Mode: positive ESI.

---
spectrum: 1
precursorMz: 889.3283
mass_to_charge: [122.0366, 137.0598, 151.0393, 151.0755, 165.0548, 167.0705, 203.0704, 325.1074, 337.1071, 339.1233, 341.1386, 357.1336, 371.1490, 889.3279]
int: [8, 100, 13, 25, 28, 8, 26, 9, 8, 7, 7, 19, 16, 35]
Unassigned. CE 27.5.

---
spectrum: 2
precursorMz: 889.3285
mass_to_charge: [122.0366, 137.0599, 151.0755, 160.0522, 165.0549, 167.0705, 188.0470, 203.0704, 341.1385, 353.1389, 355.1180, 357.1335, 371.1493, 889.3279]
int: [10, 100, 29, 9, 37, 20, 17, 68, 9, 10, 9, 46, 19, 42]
Not annotated. CE 27.5.

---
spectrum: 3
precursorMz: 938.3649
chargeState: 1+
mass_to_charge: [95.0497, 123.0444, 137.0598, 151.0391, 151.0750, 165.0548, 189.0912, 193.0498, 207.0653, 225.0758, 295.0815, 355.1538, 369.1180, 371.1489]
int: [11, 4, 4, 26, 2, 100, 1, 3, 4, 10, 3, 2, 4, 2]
Likely formula C44H56O21 ([M+NH4]+, ion C44H60NO21+). Class: Saccharolipids. Estimated probability 0.96. CE 27.5.
Peak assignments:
  m/z 369.1180 C17H21O9+
  m/z 225.0758 C11H13O5+
  m/z 165.0548 C9H9O3+
  m/z 151.0391 C8H7O3+
  m/z 137.0598 C8H9O2+
  m/z 123.0444 C7H7O2+
  m/z 95.0497 C6H7O+
Candidates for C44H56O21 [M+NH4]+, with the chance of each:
  CC=C1C(OC2OC(CO)C(O)C(O)C2O)OC=C(C(=O)OC)C1CC(=O)OCC1OC(Oc2ccc(C3OCC4C(c5ccc(OC)c(OC)c5)OCC34)cc2OC)C(O)C(O)C1O (in silico): 0.22
  something else: 0.78

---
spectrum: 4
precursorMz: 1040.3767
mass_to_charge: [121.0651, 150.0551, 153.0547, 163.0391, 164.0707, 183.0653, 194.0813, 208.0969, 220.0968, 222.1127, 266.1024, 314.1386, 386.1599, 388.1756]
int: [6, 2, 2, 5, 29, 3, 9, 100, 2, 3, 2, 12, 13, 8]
No annotation. CE 27.5.

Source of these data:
Study organism: Osmanthus fragrans
MS platform: Q Exactive
Dataset: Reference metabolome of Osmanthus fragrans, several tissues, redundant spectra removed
